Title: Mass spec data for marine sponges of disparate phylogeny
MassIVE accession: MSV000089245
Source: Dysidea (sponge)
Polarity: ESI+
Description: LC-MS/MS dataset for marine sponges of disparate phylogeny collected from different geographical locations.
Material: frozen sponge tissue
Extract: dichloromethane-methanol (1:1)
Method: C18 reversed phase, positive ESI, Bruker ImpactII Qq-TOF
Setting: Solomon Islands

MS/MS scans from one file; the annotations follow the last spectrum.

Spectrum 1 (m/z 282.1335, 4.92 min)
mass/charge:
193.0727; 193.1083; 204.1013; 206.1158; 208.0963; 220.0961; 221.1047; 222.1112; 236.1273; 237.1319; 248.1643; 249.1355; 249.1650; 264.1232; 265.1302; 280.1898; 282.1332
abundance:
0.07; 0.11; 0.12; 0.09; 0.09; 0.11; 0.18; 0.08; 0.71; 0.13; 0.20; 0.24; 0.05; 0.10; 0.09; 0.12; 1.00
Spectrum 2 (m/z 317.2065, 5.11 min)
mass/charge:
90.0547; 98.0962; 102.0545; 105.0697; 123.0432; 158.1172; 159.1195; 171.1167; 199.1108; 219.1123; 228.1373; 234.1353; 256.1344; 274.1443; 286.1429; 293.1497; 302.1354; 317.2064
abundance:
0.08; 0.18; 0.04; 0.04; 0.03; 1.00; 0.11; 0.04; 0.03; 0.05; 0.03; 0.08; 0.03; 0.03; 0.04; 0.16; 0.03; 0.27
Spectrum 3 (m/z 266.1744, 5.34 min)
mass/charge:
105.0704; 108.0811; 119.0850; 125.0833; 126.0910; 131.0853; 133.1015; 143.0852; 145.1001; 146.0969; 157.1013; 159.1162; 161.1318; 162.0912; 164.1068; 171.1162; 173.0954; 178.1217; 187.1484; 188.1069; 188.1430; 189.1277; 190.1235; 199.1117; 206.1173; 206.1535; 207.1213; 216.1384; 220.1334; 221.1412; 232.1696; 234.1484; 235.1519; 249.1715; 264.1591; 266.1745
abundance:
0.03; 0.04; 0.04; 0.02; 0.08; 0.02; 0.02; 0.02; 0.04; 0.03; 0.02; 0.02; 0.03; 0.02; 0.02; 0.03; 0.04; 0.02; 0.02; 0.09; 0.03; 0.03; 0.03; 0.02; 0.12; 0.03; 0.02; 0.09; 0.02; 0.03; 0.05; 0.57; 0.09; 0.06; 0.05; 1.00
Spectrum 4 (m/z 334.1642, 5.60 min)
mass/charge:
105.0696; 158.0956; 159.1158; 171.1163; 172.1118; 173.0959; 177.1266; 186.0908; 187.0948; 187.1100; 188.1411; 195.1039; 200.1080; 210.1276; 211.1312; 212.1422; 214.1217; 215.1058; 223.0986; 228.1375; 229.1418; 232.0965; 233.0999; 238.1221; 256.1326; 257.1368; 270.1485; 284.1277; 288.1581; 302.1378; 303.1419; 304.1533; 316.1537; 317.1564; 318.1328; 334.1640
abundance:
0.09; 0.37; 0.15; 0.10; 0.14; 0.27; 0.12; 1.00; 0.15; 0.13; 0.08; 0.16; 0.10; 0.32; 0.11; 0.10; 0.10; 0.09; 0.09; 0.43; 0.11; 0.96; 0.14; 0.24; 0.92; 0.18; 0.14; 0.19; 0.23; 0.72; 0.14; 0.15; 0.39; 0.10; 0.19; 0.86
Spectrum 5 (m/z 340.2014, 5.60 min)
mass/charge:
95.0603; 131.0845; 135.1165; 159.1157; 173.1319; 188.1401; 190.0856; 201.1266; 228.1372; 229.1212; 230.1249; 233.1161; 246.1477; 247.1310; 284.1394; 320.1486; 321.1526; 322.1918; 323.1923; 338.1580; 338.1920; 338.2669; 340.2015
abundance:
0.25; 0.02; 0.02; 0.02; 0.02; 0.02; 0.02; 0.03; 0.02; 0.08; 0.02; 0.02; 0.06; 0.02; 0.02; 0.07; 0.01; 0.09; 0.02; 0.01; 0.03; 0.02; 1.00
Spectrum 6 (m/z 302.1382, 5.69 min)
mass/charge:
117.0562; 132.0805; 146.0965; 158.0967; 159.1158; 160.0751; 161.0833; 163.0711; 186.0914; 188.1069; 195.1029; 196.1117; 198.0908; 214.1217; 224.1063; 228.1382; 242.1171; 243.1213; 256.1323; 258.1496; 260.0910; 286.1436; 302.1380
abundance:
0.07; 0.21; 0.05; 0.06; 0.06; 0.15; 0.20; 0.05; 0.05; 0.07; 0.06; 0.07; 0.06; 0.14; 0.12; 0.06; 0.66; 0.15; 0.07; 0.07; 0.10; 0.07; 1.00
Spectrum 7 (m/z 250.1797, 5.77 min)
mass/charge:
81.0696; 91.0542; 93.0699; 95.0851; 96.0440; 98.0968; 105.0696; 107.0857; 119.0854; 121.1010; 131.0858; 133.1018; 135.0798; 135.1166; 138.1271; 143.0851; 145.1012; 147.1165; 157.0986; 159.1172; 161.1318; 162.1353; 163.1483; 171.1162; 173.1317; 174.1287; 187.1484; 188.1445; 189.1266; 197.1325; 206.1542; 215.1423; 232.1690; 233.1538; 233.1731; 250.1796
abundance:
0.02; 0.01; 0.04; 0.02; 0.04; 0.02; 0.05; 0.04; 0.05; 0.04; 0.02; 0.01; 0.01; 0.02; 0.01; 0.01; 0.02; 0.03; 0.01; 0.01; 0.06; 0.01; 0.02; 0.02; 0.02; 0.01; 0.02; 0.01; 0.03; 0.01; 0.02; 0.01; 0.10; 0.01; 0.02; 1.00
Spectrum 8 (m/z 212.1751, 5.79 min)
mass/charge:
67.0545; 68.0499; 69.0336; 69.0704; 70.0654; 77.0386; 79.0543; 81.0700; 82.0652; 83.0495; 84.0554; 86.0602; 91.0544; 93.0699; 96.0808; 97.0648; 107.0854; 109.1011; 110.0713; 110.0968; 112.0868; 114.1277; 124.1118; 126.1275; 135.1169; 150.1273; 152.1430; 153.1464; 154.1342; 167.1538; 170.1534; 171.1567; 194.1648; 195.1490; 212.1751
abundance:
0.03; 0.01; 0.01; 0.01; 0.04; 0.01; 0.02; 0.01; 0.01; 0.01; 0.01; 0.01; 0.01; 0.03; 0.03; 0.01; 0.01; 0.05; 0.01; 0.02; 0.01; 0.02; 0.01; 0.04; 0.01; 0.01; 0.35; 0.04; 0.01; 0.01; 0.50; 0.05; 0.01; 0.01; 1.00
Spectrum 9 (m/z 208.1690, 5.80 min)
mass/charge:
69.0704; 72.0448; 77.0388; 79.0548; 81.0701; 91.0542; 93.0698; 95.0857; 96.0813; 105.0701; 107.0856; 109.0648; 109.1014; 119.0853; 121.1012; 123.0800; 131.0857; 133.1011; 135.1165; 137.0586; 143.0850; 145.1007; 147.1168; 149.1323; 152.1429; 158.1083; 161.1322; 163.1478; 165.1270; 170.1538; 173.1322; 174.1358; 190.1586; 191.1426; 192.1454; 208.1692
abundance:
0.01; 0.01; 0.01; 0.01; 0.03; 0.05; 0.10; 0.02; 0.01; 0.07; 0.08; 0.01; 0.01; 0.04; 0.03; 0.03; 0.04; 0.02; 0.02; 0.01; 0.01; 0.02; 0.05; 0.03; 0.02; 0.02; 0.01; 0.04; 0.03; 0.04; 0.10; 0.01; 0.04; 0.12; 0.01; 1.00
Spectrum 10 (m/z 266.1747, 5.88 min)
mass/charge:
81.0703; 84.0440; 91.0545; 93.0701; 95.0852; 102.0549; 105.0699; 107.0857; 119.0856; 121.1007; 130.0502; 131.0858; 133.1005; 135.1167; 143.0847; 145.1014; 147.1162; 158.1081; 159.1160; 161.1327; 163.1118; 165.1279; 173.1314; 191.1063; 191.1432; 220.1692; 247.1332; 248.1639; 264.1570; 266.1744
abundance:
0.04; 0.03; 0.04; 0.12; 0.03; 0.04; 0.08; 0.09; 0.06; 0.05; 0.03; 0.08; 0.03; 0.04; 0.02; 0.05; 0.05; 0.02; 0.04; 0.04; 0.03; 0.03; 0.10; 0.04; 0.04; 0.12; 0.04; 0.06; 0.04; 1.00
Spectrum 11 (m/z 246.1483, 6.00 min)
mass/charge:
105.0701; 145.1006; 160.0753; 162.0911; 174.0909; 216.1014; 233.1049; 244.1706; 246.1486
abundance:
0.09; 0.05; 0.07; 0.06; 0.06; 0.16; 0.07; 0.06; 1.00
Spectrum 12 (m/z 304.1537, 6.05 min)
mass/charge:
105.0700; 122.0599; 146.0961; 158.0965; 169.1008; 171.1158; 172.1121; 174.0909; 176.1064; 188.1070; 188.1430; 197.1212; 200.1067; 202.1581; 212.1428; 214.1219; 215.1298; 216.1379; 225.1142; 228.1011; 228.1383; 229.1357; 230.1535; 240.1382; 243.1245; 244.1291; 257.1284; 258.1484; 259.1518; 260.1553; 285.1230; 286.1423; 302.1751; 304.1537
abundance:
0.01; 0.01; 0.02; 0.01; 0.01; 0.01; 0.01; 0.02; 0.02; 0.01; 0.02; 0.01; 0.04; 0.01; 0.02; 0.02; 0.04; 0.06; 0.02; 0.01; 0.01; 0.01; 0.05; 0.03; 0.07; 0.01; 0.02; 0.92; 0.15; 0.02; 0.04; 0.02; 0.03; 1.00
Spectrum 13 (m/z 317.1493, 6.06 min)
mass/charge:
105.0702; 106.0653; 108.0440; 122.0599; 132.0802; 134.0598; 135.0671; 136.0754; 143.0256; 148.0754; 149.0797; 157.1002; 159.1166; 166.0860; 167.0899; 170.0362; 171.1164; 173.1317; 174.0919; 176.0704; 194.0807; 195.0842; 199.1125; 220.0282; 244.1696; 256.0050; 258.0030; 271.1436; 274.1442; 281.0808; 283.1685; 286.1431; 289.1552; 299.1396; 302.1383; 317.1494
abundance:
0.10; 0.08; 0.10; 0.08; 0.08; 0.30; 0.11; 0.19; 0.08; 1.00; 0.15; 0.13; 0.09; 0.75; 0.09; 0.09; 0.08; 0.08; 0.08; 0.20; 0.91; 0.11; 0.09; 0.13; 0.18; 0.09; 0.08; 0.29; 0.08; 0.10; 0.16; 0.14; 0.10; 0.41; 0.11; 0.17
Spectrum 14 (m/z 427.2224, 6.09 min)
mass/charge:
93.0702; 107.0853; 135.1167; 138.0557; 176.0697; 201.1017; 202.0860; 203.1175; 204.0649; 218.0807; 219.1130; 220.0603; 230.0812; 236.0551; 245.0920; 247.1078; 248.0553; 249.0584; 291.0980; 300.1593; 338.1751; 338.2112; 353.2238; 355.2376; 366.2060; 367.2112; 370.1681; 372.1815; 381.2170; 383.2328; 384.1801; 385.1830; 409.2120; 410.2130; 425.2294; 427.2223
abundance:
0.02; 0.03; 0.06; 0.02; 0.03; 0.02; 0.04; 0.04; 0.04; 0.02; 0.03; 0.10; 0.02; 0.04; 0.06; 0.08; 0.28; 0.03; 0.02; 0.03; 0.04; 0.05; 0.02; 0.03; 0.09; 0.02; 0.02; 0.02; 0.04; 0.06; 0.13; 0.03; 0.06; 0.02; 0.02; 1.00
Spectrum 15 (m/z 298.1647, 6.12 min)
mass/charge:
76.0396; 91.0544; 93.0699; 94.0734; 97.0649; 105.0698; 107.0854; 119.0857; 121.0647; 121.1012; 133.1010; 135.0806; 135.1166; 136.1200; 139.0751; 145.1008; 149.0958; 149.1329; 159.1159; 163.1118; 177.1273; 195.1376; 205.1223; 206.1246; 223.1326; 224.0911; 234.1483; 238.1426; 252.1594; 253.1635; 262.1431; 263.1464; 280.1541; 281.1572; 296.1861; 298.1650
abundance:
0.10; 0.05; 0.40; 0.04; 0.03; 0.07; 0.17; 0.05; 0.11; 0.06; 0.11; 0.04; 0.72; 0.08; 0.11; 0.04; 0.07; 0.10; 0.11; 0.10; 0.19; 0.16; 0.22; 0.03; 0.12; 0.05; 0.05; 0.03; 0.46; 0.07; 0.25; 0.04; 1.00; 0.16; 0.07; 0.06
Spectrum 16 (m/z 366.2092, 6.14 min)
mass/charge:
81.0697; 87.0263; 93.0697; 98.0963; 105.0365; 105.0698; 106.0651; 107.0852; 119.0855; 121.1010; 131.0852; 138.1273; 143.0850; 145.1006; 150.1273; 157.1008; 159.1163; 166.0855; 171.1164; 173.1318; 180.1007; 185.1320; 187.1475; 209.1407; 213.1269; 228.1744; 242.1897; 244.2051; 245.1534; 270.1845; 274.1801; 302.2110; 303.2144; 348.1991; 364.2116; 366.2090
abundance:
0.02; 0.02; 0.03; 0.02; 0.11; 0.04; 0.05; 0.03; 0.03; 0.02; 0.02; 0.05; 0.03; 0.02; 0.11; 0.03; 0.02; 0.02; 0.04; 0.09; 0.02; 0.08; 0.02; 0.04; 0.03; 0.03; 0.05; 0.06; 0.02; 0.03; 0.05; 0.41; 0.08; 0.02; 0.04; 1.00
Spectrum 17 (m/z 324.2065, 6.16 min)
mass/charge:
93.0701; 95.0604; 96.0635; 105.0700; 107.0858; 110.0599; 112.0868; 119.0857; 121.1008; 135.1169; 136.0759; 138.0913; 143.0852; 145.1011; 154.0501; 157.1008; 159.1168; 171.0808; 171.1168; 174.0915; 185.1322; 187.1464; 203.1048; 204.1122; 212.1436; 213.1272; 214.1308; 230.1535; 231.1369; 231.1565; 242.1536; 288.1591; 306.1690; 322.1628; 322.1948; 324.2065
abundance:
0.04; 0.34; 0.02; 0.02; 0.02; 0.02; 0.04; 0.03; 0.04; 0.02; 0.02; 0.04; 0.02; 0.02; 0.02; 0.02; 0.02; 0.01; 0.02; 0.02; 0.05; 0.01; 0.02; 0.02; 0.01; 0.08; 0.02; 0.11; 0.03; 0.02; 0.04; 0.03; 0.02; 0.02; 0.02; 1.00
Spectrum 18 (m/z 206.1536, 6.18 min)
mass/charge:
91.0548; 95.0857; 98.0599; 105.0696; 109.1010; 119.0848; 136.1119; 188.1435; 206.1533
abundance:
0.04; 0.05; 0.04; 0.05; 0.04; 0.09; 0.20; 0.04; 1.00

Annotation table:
1 (282.1335): Best ion formula, uncertain: C14H20NO5+.
Assigned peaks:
- 282.1332 = precursor
- 265.1302 = C14H19NO4+•
- 264.1232 = C14H18NO4+ (loss of H2O)
- 236.1273 = C13H18NO3+ (loss of CH2O2)
- 222.1112 = C12H16NO3+ (loss of C2H4O2)
- 221.1047 = C12H15NO3+•
- 220.0961 = C12H14NO3+ (loss of C2H6O2)
- 208.0963 = C11H14NO3+ (loss of C3H6O2)
- 204.1013 = C12H14NO2+ (loss of C2H6O3)
- 193.0727 = C10H11NO3+•
2 (317.2065): Ion C15H29N2O5+, likely [M+H]+ of C15H28N2O5; structure open.
Assigned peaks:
- 317.2064 = precursor
- 219.1123 = C12H15N2O2+ (loss of C3H14O3)
- 171.1167 = C13H15+
- 158.1172 = C8H16NO2+
- 98.0962 = C6H12N+
- 90.0547 = C3H8NO2+
3 (266.1744): Ion formula C15H24NO3+; adduct and structure open. (p = 1.00).
Assigned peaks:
- 266.1745 = precursor
- 249.1715 = C15H23NO2+•
- 234.1484 = C14H20NO2+ (loss of CH4O)
- 216.1384 = C14H18NO+ (loss of CH6O2)
- 206.1535 = C13H20NO+ (loss of C2H4O2)
- 206.1173 = C12H16NO2+ (loss of C3H8O)
- 189.1277 = C13H17O+ (loss of C2H7NO2)
- 188.1430 = C13H18N+ (loss of C2H6O3)
- 188.1069 = C12H14NO+ (loss of C3H10O2)
- 187.1484 = C14H19+ (loss of CH5NO3)
- 178.1217 = C11H16NO+ (loss of C4H8O2)
- 173.0954 = C12H13O+ (loss of C3H11NO2)
- 171.1162 = C13H15+ (loss of C2H9NO3)
- 164.1068 = C10H14NO+
- 161.1318 = C12H17+
- 146.0969 = C10H12N+
- 145.1001 = C11H13+
- 133.1015 = C10H13+
- 126.0910 = C7H12NO+
- 119.0850 = C9H11+
- 108.0811 = C7H10N+
- 105.0704 = C8H9+
4 (334.1642): Ion C18H24NO5+, likely [M+H]+ of C18H23NO5; structure open. (p = 0.98).
Assigned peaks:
- 334.1640 = precursor
- 318.1328 = C17H20NO5+ (loss of CH4)
- 316.1537 = C18H22NO4+ (loss of H2O)
- 304.1533 = C17H22NO4+ (loss of CH2O)
- 302.1378 = C17H20NO4+ (loss of CH4O)
- 288.1581 = C17H22NO3+ (loss of CH2O2)
- 284.1277 = C17H18NO3+ (loss of CH6O2)
- 270.1485 = C17H20NO2+ (loss of CH2O2 + H2O)
- 256.1326 = C16H18NO2+ (loss of C2H6O3)
- 238.1221 = C16H16NO+ (loss of C2H8O4)
- 232.0965 = C13H14NO3+
- 228.1375 = C15H18NO+
- 215.1058 = C14H15O2+
- 214.1217 = C14H16NO+
- 212.1422 = C15H18N+
- 210.1276 = C15H16N+
- 195.1039 = C14H13N+•
- 186.0908 = C12H12NO+
- 177.1266 = C12H17O+
- 173.0959 = C12H13O+
- 172.1118 = C12H14N+
- 171.1163 = C13H15+
- 159.1158 = C12H15+
- 158.0956 = C11H12N+
- 105.0696 = C8H9+
5 (340.2014): Ion C20H26N3O2+, likely [M+H]+ of C20H25N3O2; structure open.
Assigned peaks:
- 340.2015 = precursor
- 322.1918 = C20H24N3O+ (loss of H2O)
- 284.1394 = C16H18N3O2+ (loss of C4H8)
- 246.1477 = C15H20NO2+ (loss of C5H6N2)
- 229.1212 = C15H17O2+
- 228.1372 = C15H18NO+
- 201.1266 = C14H17O+
- 190.0856 = C11H12NO2+
- 173.1319 = C13H17+
- 159.1157 = C12H15+
- 131.0845 = C10H11+
- 95.0603 = C5H7N2+
6 (302.1382): Ion formula C17H20NO4+; adduct and structure open. (p = 0.99).
Assigned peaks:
- 302.1380 = precursor
- 260.0910 = C14H14NO4+ (loss of C3H6)
- 258.1496 = C16H20NO2+ (loss of CO2)
- 256.1323 = C16H18NO2+ (loss of CH2O2)
- 242.1171 = C15H16NO2+ (loss of C2H4O2)
- 228.1382 = C15H18NO+ (loss of C2H2O3)
- 224.1063 = C15H14NO+ (loss of C2H6O3)
- 214.1217 = C14H16NO+ (loss of C3H4O3)
- 198.0908 = C13H12NO+
- 196.1117 = C14H14N+
- 188.1069 = C12H14NO+
- 186.0914 = C12H12NO+
- 161.0833 = C10H11NO+•
- 160.0751 = C10H10NO+
- 159.1158 = C12H15+
- 158.0967 = C11H12N+
- 146.0965 = C10H12N+
- 132.0805 = C9H10N+
- 117.0562 = C8H7N+•
7 (250.1797): Ion C15H24NO2+, likely [M+H]+ of C15H23NO2; structure open.
Assigned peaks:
- 250.1796 = precursor
- 233.1538 = C15H21O2+ (loss of NH3)
- 232.1690 = C15H22NO+ (loss of H2O)
- 215.1423 = C15H19O+ (loss of H2O + NH3)
- 206.1542 = C13H20NO+ (loss of C2H4O)
- 197.1325 = C15H17+ (loss of 2 H2O + NH3)
- 189.1266 = C13H17O+ (loss of C2H7NO)
- 187.1484 = C14H19+ (loss of CH5NO2)
- 173.1317 = C13H17+ (loss of C2H7NO2)
- 171.1162 = C13H15+ (loss of C2H9NO2)
- 163.1483 = C12H19+ (loss of C3H5NO2)
- 161.1318 = C12H17+ (loss of C3H7NO2)
- 159.1172 = C12H15+ (loss of C3H9NO2)
- 147.1165 = C11H15+
- 145.1012 = C11H13+
- 138.1271 = C9H16N+
- 135.0798 = C9H11O+
- 133.1018 = C10H13+
- 131.0858 = C10H11+
- 119.0854 = C9H11+
- 107.0857 = C8H11+
- 105.0696 = C8H9+
- 98.0968 = C6H12N+
- 96.0440 = C5H6NO+
- 95.0851 = C7H11+
- 93.0699 = C7H9+
- 91.0542 = C7H7+
- 81.0696 = C6H9+
8 (212.1751): Ion C11H22N3O+, likely [M+H]+ of C11H21N3O; structure open. (p = 0.76).
Assigned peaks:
- 212.1751 = precursor
- 170.1534 = C10H20NO+ (loss of CH2N2)
- 152.1430 = C10H18N+ (loss of CH4N2O)
- 126.1275 = C8H16N+ (loss of C3H6N2O)
- 114.1277 = C7H16N+ (loss of C4H6N2O)
- 110.0968 = C7H12N+
- 109.1011 = C8H13+
- 96.0808 = C6H10N+
- 93.0699 = C7H9+
- 79.0543 = C6H7+
- 70.0654 = C4H8N+
- 67.0545 = C5H7+
Chance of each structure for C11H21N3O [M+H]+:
- 6-epi-monanchorin, CCCCCC1OC2CCC1NC(=N)N2 41%
- 5-pentyl-9-oxa-2,4-diazabicyclo[4.2.1]non-2-en-3-amine, CCCCCC1N=C(N)NC2CCC1O2 13%
- none of these 46%
9 (208.1690): Ion formula C13H22NO+; adduct and structure open.
Assigned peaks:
- 208.1692 = precursor
- 191.1426 = C13H19O+ (loss of NH3)
- 190.1586 = C13H20N+ (loss of H2O)
- 173.1322 = C13H17+ (loss of H2O + NH3)
- 170.1538 = C10H20NO+ (loss of C3H2)
- 165.1270 = C11H17O+ (loss of C2H5N)
- 163.1478 = C12H19+ (loss of CH3NO)
- 161.1322 = C12H17+ (loss of CH5NO)
- 158.1083 = C12H14+•
- 152.1429 = C10H18N+ (loss of C3H4O)
- 149.1323 = C11H17+ (loss of C2H5NO)
- 147.1168 = C11H15+ (loss of C2H7NO)
- 145.1007 = C11H13+ (loss of C2H9NO)
- 133.1011 = C10H13+ (loss of C3H9NO)
- 131.0857 = C10H11+ (loss of C3H11NO)
- 123.0800 = C8H11O+ (loss of C5H11N)
- 119.0853 = C9H11+ (loss of C4H11NO)
- 109.1014 = C8H13+ (loss of C5H9NO)
- 109.0648 = C7H9O+ (loss of C6H13N)
- 107.0856 = C8H11+
- 105.0701 = C8H9+
- 96.0813 = C6H10N+
- 95.0857 = C7H11+
- 93.0698 = C7H9+
- 91.0542 = C7H7+
- 81.0701 = C6H9+
- 79.0548 = C6H7+
- 77.0388 = C6H5+
- 72.0448 = C3H6NO+
- 69.0704 = C5H9+
10 (266.1747): Ion formula C15H24NO3+; adduct and structure open. (p = 0.99).
Assigned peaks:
- 266.1744 = precursor
- 248.1639 = C15H22NO2+ (loss of H2O)
- 220.1692 = C14H22NO+ (loss of CH2O2)
- 191.1432 = C13H19O+ (loss of C2H5NO2)
- 191.1063 = C12H15O2+ (loss of C3H9NO)
- 173.1314 = C13H17+ (loss of C2H7NO3)
- 165.1279 = C11H17O+
- 163.1118 = C11H15O+
- 161.1327 = C12H17+
- 159.1160 = C12H15+
- 158.1081 = C12H14+•
- 147.1162 = C11H15+
- 145.1014 = C11H13+
- 143.0847 = C11H11+
- 133.1005 = C10H13+
- 131.0858 = C10H11+
- 130.0502 = C5H8NO3+
- 119.0856 = C9H11+
- 107.0857 = C8H11+
- 105.0699 = C8H9+
- 102.0549 = C4H8NO2+
- 95.0852 = C7H11+
- 93.0701 = C7H9+
- 91.0545 = C7H7+
- 84.0440 = C4H6NO+
- 81.0703 = C6H9+
11 (246.1483): Ion formula C15H20NO2+; adduct and structure open. (p = 0.97).
Assigned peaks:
- 246.1486 = precursor
- 216.1014 = C13H14NO2+ (loss of C2H6)
- 174.0909 = C11H12NO+ (loss of C4H8O)
- 162.0911 = C10H12NO+ (loss of C5H8O)
- 160.0753 = C10H10NO+ (loss of C5H10O)
- 145.1006 = C11H13+
- 105.0701 = C8H9+
Chance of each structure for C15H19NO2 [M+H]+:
- CC1(C)C(=O)C(C#N)=CC2(C)C3CC3(O)CCC12 7%
- C=C1CC(O)CC2(C)C=C3NC(=O)C(C)=C3CC12 (in silico) 6%
- Sterostrein M, CC1(C)CC2C(=O)c3cnccc3C(C)(O)C2C1 6%
- none of these 81%
12 (304.1537): Ion C17H22NO4+, likely [M+H]+ of C17H21NO4; structure open. (p = 0.97).
Assigned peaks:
- 304.1537 = precursor
- 258.1484 = C16H20NO2+ (loss of CH2O2)
- 230.1535 = C15H20NO+ (loss of C2H2O3)
- 216.1379 = C14H18NO+ (loss of C3H4O3)
- 200.1067 = C13H14NO+
13 (317.1493): Ion formula C17H21N2O4+; adduct and structure open.
Assigned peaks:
- 317.1494 = precursor
- 299.1396 = C17H19N2O3+ (loss of H2O)
- 289.1552 = C16H21N2O3+ (loss of CO)
- 274.1442 = C16H20NO3+ (loss of HNCO)
- 271.1436 = C16H19N2O2+ (loss of CH2O2)
- 194.0807 = C10H12NO3+
- 176.0704 = C10H10NO2+
- 174.0919 = C11H12NO+
- 173.1317 = C13H17+
- 171.1164 = C13H15+
- 166.0860 = C9H12NO2+
- 159.1166 = C12H15+
- 157.1002 = C12H13+
- 148.0754 = C9H10NO+
- 136.0754 = C8H10NO+
- 135.0671 = C8H9NO+•
- 134.0598 = C8H8NO+
- 132.0802 = C9H10N+
- 122.0599 = C7H8NO+
- 108.0440 = C6H6NO+
- 106.0653 = C7H8N+
- 105.0702 = C8H9+
14 (427.2224): Ion C24H31N2O5+, likely [M+H]+ of C24H30N2O5; structure open. (p = 0.94).
Assigned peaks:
- 427.2223 = precursor
- 409.2120 = C24H29N2O4+ (loss of H2O)
- 384.1801 = C22H26NO5+ (loss of C2H5N)
- 383.2328 = C23H31N2O3+ (loss of CO2)
- 381.2170 = C23H29N2O3+ (loss of CH2O2)
- 372.1815 = C21H26NO5+ (loss of C3H5N)
- 366.2060 = C23H28NO3+ (loss of CH3NO2)
- 355.2376 = C22H31N2O2+ (loss of C2O3)
- 338.2112 = C22H28NO2+ (loss of C2H3NO3)
- 338.1751 = C21H24NO3+ (loss of C3H7NO2)
- 300.1593 = C18H22NO3+
- 291.0980 = C14H15N2O5+
- 248.0553 = C12H10NO5+
- 247.1078 = C13H15N2O3+
- 245.0920 = C13H13N2O3+
- 236.0551 = C11H10NO5+
- 230.0812 = C13H12NO3+
- 220.0603 = C11H10NO4+
- 219.1130 = C12H15N2O2+
- 218.0807 = C12H12NO3+
- 204.0649 = C11H10NO3+
- 203.1175 = C12H15N2O+
- 202.0860 = C12H12NO2+
- 201.1017 = C12H13N2O+
- 176.0697 = C10H10NO2+
- 138.0557 = C7H8NO2+
- 107.0853 = C8H11+
- 93.0702 = C7H9+
15 (298.1647): Ion C15H24NO5+, likely [M+H]+ of C15H23NO5; structure open. Class: Carboxylic acids and derivatives. (p = 0.92).
Assigned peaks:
- 298.1650 = precursor
- 280.1541 = C15H22NO4+ (loss of H2O)
- 262.1431 = C15H20NO3+ (loss of 2 H2O)
- 252.1594 = C14H22NO3+ (loss of CH2O2)
- 234.1483 = C14H20NO2+ (loss of CH2O2 + H2O)
- 224.0911 = C11H14NO4+ (loss of C4H10O)
- 223.1326 = C13H19O3+ (loss of C2H5NO2)
- 205.1223 = C13H17O2+ (loss of C2H7NO3)
- 195.1376 = C12H19O2+
- 177.1273 = C12H17O+
- 163.1118 = C11H15O+
- 159.1159 = C12H15+
- 149.1329 = C11H17+
- 149.0958 = C10H13O+
- 145.1008 = C11H13+
- 139.0751 = C8H11O2+
- 135.0806 = C9H11O+
- 133.1010 = C10H13+
- 121.0647 = C8H9O+
- 119.0857 = C9H11+
- 107.0854 = C8H11+
- 105.0698 = C8H9+
- 93.0699 = C7H9+
- 91.0544 = C7H7+
- 76.0396 = C2H6NO2+
16 (366.2092): Best ion formula, uncertain: C20H32NO3S+.
Assigned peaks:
- 366.2090 = precursor
- 348.1991 = C20H30NO2S+ (loss of H2O)
- 302.2110 = C19H28NO2+ (loss of CH4OS)
- 274.1801 = C17H24NO2+ (loss of C3H8OS)
- 270.1845 = C18H24NO+ (loss of C2H8O2S)
- 245.1534 = C16H21O2+
- 244.2051 = C17H26N+
- 242.1897 = C17H24N+
- 228.1744 = C16H22N+
- 213.1269 = C15H17O+
- 187.1475 = C14H19+
- 185.1320 = C14H17+
- 180.1007 = C10H14NO2+
- 173.1318 = C13H17+
- 171.1164 = C13H15+
- 157.1008 = C12H13+
- 150.1273 = C10H16N+
- 145.1006 = C11H13+
- 143.0850 = C11H11+
- 138.1273 = C9H16N+
- 131.0852 = C10H11+
- 119.0855 = C9H11+
- 107.0852 = C8H11+
- 106.0651 = C7H8N+
- 105.0698 = C8H9+
- 105.0365 = C4H9OS+
- 98.0963 = C6H12N+
- 93.0697 = C7H9+
- 87.0263 = C4H7S+
- 81.0697 = C6H9+
17 (324.2065): Ion formula C20H26N3O+; adduct and structure open. (p = 0.98).
Assigned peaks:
- 324.2065 = precursor
- 242.1536 = C16H20NO+ (loss of C4H6N2)
- 230.1535 = C15H20NO+ (loss of C5H6N2)
- 213.1272 = C15H17O+
- 204.1122 = C11H14N3O+
- 185.1322 = C14H17+
- 174.0915 = C11H12NO+
- 171.1168 = C13H15+
- 171.0808 = C12H11O+
- 159.1168 = C12H15+
- 157.1008 = C12H13+
- 145.1011 = C11H13+
- 143.0852 = C11H11+
- 138.0913 = C8H12NO+
- 136.0759 = C8H10NO+
- 119.0857 = C9H11+
- 112.0868 = C5H10N3+
- 110.0599 = C6H8NO+
- 107.0858 = C8H11+
- 105.0700 = C8H9+
- 95.0604 = C5H7N2+
- 93.0701 = C7H9+
18 (206.1536): Ion C13H20NO+, likely [M+H]+ of C13H19NO; structure open. (p = 0.71).
Assigned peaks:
- 206.1533 = precursor
- 188.1435 = C13H18N+ (loss of H2O)
- 136.1119 = C9H14N+ (loss of C4H6O)
- 119.0848 = C9H11+ (loss of C4H9NO)
- 109.1010 = C8H13+ (loss of C5H7NO)
- 105.0696 = C8H9+
- 98.0599 = C5H8NO+
- 95.0857 = C7H11+
- 91.0548 = C7H7+
